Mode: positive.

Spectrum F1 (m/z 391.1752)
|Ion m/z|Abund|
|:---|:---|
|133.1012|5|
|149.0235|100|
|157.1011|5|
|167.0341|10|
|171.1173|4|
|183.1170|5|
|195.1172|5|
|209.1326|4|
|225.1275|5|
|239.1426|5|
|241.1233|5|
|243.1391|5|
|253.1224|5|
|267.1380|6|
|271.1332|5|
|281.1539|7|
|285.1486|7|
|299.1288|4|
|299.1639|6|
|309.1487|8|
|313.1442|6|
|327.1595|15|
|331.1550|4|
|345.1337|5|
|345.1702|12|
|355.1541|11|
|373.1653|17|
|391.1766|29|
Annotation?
Ion formula C21H27O7+; adduct and structure open. RT 351 s.
Assigned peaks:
  m/z 391.1766 C21H27O7+ (precursor)
  m/z 373.1653 C21H25O6+ (H2O lost)
  m/z 355.1541 C21H23O5+ (2 H2O lost)
  m/z 345.1702 C20H25O5+ (CH2O2 lost)
  m/z 345.1337 C19H21O6+ (C2H6O lost)
  m/z 331.1550 C19H23O5+ (C2H4O2 lost)
  m/z 327.1595 C20H23O4+ (CH2O2 + H2O lost)
  m/z 313.1442 C19H21O4+ (C2H6O3 lost)
  m/z 309.1487 C20H21O3+ (CH6O4 lost)
  m/z 299.1639 C19H23O3+ (C2H4O4 lost)
  m/z 299.1288 C18H19O4+ (C3H8O3 lost)
  m/z 285.1486 C18H21O3+
  m/z 281.1539 C19H21O2+
  m/z 271.1332 C17H19O3+
  m/z 267.1380 C18H19O2+
  m/z 253.1224 C17H17O2+
  m/z 243.1391 C16H19O2+
  m/z 241.1233 C16H17O2+
  m/z 239.1426 C17H19O+
  m/z 225.1275 C16H17O+
  m/z 209.1326 C16H17+
  m/z 195.1172 C15H15+
  m/z 183.1170 C14H15+
  m/z 171.1173 C13H15+
  m/z 167.0341 C8H7O4+
  m/z 157.1011 C12H13+
  m/z 149.0235 C8H5O3+
  m/z 133.1012 C10H13+

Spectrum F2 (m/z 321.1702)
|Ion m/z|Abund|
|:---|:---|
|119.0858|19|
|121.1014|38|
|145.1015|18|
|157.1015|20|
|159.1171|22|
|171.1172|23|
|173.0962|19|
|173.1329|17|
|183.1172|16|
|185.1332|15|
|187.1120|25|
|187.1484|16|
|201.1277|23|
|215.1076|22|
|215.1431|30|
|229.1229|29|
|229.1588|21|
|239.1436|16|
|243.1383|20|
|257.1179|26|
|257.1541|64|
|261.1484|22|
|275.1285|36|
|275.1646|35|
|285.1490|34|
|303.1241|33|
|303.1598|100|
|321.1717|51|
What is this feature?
Ion formula C18H25O5+; adduct and structure open. RT 338 s.
Assigned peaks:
  m/z 321.1717 C18H25O5+ (precursor)
  m/z 303.1598 C18H23O4+ (H2O lost)
  m/z 285.1490 C18H21O3+ (2 H2O lost)
  m/z 275.1646 C17H23O3+ (CH2O2 lost)
  m/z 275.1285 C16H19O4+ (C2H6O lost)
  m/z 261.1484 C16H21O3+ (C2H4O2 lost)
  m/z 257.1541 C17H21O2+ (CH2O2 + H2O lost)
  m/z 257.1179 C16H17O3+ (C2H8O2 lost)
  m/z 243.1383 C16H19O2+ (C2H6O3 lost)
  m/z 239.1436 C17H19O+ (CH6O4 lost)
  m/z 229.1588 C16H21O+ (C2H4O4 lost)
  m/z 229.1229 C15H17O2+ (C3H8O3 lost)
  m/z 215.1431 C15H19O+
  m/z 215.1076 C14H15O2+
  m/z 201.1277 C14H17O+
  m/z 187.1484 C14H19+
  m/z 187.1120 C13H15O+
  m/z 185.1332 C14H17+
  m/z 183.1172 C14H15+
  m/z 173.1329 C13H17+
  m/z 173.0962 C12H13O+
  m/z 171.1172 C13H15+
  m/z 159.1171 C12H15+
  m/z 157.1015 C12H13+
  m/z 145.1015 C11H13+
  m/z 121.1014 C9H13+
  m/z 119.0858 C9H11+

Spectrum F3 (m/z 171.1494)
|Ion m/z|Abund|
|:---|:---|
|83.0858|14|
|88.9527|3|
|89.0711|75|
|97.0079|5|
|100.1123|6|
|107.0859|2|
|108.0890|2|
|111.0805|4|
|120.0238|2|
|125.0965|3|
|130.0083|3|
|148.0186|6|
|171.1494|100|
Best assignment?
Ion C9H19N2O+, likely [M+H]+ of C9H18N2O; structure open. RT 338 s.
Assigned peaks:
  m/z 171.1494 C9H19N2O+ (precursor)
  m/z 111.0805 C7H11O+ (C2H8N2 lost)
  m/z 100.1123 C6H14N+ (C3H5NO lost)
  m/z 89.0711 C3H9N2O+ (C6H10 lost)
  m/z 83.0858 C6H11+ (C3H8N2O lost)
Structure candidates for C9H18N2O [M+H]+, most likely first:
  0.08 2-amino-N-cyclohexylpropanamide, CC(N)C(=O)NC1CCCCC1
  0.04 2-(methylamino)-N-(1-methylcyclopentyl)acetamide, CNCC(=O)NC1(C)CCCC1
  0.04 1-Cyclohexyl-3-ethylurea, CCNC(=O)NC1CCCCC1
  0.84 other

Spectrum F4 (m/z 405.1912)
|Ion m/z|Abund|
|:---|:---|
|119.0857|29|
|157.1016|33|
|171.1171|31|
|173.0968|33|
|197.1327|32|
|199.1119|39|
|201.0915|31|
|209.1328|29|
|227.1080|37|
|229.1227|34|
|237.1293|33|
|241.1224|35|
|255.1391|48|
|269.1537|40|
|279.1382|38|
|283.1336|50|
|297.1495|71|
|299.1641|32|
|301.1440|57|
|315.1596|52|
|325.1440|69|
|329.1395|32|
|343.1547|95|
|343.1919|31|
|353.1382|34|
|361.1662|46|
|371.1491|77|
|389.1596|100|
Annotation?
Ion C22H29O7+, likely [M+H]+ of C22H28O7; structure open. RT 335 s.
Assigned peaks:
  m/z 389.1596 C21H25O7+ (CH4 lost)
  m/z 371.1491 C21H23O6+ (CH6O lost)
  m/z 361.1662 C20H25O6+ (C2H4O lost)
  m/z 353.1382 C21H21O5+ (CH8O2 lost)
  m/z 343.1919 C21H27O4+ (CH2O3 lost)
  m/z 343.1547 C20H23O5+ (C2H6O2 lost)
  m/z 329.1395 C19H21O5+ (C3H8O2 lost)
  m/z 325.1440 C20H21O4+ (C2H8O3 lost)
  m/z 315.1596 C19H23O4+ (C3H6O3 lost)
  m/z 301.1440 C18H21O4+
  m/z 299.1641 C19H23O3+
  m/z 297.1495 C19H21O3+
  m/z 283.1336 C18H19O3+
  m/z 279.1382 C19H19O2+
  m/z 269.1537 C18H21O2+
  m/z 255.1391 C17H19O2+
  m/z 241.1224 C16H17O2+
  m/z 229.1227 C15H17O2+
  m/z 227.1080 C15H15O2+
  m/z 209.1328 C16H17+
  m/z 201.0915 C13H13O2+
  m/z 199.1119 C14H15O+
  m/z 197.1327 C15H17+
  m/z 173.0968 C12H13O+
  m/z 171.1171 C13H15+
  m/z 157.1016 C12H13+
  m/z 119.0857 C9H11+

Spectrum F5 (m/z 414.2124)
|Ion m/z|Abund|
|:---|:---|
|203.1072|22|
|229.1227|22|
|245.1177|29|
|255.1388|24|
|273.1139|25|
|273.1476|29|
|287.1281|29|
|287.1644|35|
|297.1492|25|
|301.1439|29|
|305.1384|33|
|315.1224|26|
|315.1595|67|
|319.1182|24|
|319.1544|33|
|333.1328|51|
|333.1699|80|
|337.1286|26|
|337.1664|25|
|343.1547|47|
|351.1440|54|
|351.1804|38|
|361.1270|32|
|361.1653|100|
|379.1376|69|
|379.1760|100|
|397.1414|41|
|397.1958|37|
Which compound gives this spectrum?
Ion C20H32NO8+, likely [M+NH4]+ of C20H28O8; structure open. RT 350 s.
Assigned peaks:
  m/z 379.1760 C20H27O7+ (H2O + NH3 lost)
  m/z 361.1653 C20H25O6+ (2 H2O + NH3 lost)
  m/z 351.1804 C19H27O6+ (CH5NO2 lost)
  m/z 351.1440 C18H23O7+ (C2H9NO lost)
  m/z 343.1547 C20H23O5+ (H9NO3 lost)
  m/z 337.1286 C17H21O7+ (C3H11NO lost)
  m/z 333.1699 C19H25O5+ (CH7NO3 lost)
  m/z 333.1328 C18H21O6+ (C2H11NO2 lost)
  m/z 319.1544 C18H23O5+ (C2H9NO3 lost)
  m/z 319.1182 C17H19O6+ (C3H13NO2 lost)
  m/z 315.1595 C19H23O4+ (CH9NO4 lost)
  m/z 315.1224 C18H19O5+ (C2H13NO3 lost)
  m/z 305.1384 C17H21O5+
  m/z 301.1439 C18H21O4+
  m/z 297.1492 C19H21O3+
  m/z 287.1644 C18H23O3+
  m/z 287.1281 C17H19O4+
  m/z 255.1388 C17H19O2+
  m/z 203.1072 C13H15O2+

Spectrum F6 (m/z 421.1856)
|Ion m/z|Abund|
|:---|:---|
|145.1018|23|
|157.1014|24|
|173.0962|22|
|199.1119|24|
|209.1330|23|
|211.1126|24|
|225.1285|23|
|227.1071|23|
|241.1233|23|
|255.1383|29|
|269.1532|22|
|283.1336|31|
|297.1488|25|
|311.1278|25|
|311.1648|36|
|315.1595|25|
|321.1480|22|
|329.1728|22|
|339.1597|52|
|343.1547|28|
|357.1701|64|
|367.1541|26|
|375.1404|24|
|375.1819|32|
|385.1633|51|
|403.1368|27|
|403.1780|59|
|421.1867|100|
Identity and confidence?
Ion C22H29O8+, likely [M+H]+ of C22H28O8; structure open. RT 347 s.
Assigned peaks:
  m/z 421.1867 C22H29O8+ (precursor)
  m/z 375.1819 C21H27O6+ (CH2O2 lost)
  m/z 367.1541 C22H23O5+ (3 H2O lost)
  m/z 357.1701 C21H25O5+ (CH2O2 + H2O lost)
  m/z 343.1547 C20H23O5+ (C2H6O3 lost)
  m/z 339.1597 C21H23O4+ (CH6O4 lost)
  m/z 321.1480 C21H21O3+
  m/z 315.1595 C19H23O4+
  m/z 311.1648 C20H23O3+
  m/z 311.1278 C19H19O4+
  m/z 297.1488 C19H21O3+
  m/z 283.1336 C18H19O3+
  m/z 269.1532 C18H21O2+
  m/z 255.1383 C17H19O2+
  m/z 241.1233 C16H17O2+
  m/z 227.1071 C15H15O2+
  m/z 225.1285 C16H17O+
  m/z 211.1126 C15H15O+
  m/z 209.1330 C16H17+
  m/z 199.1119 C14H15O+
  m/z 173.0962 C12H13O+
  m/z 157.1014 C12H13+
  m/z 145.1018 C11H13+

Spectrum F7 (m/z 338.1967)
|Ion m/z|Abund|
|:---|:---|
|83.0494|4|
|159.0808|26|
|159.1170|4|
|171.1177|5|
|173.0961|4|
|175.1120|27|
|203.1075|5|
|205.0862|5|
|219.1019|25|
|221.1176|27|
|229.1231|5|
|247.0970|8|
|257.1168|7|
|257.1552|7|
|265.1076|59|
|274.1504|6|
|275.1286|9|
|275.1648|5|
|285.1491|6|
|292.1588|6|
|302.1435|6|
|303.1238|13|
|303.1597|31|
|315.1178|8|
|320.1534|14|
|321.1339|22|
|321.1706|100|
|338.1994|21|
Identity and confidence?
Ion formula C18H28NO5+; adduct and structure open. RT 343 s.
Assigned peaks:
  m/z 338.1994 C18H28NO5+ (precursor)
  m/z 321.1706 C18H25O5+ (NH3 lost)
  m/z 303.1597 C18H23O4+ (H2O + NH3 lost)
  m/z 285.1491 C18H21O3+ (2 H2O + NH3 lost)
  m/z 275.1648 C17H23O3+ (CH5NO2 lost)
  m/z 275.1286 C16H19O4+ (C2H9NO lost)
  m/z 265.1076 C14H17O5+ (C4H11N lost)
  m/z 257.1168 C16H17O3+ (C2H11NO2 lost)
  m/z 229.1231 C15H17O2+
  m/z 221.1176 C13H17O3+
  m/z 219.1019 C13H15O3+
  m/z 205.0862 C12H13O3+
  m/z 203.1075 C13H15O2+
  m/z 175.1120 C12H15O+
  m/z 173.0961 C12H13O+
  m/z 171.1177 C13H15+
  m/z 159.1170 C12H15+
  m/z 159.0808 C11H11O+
  m/z 83.0494 C5H7O+

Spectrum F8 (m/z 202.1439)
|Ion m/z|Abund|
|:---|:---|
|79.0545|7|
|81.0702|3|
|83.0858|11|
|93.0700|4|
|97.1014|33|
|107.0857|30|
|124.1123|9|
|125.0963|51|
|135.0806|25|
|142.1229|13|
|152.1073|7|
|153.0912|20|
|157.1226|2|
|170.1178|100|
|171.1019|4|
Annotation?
Ion formula C10H20NO3+; adduct and structure open. Class: Fatty Acyls. RT 337 s.
Assigned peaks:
  m/z 171.1019 C9H15O3+ (CH5N lost)
  m/z 170.1178 C9H16NO2+ (CH4O lost)
  m/z 153.0912 C9H13O2+ (CH7NO lost)
  m/z 152.1073 C9H14NO+ (CH6O2 lost)
  m/z 142.1229 C8H16NO+ (C2H4O2 lost)
  m/z 135.0806 C9H11O+ (CH9NO2 lost)
  m/z 125.0963 C8H13O+ (C2H7NO2 lost)
  m/z 124.1123 C8H14N+ (C2H6O3 lost)
  m/z 107.0857 C8H11+ (C2H9NO3 lost)
  m/z 97.1014 C7H13+
  m/z 93.0700 C7H9+
  m/z 83.0858 C6H11+
  m/z 79.0545 C6H7+

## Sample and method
Source given for the study: environmental samples
Acquired on: Q Exactive
Study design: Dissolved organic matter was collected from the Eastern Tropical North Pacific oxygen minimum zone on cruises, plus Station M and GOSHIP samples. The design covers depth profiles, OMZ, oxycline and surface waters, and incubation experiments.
Extract: solid phase extraction (PPL), methanol
Method: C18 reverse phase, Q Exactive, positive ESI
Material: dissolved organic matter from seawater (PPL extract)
Dataset: Lab ETNP 2017 and 2018
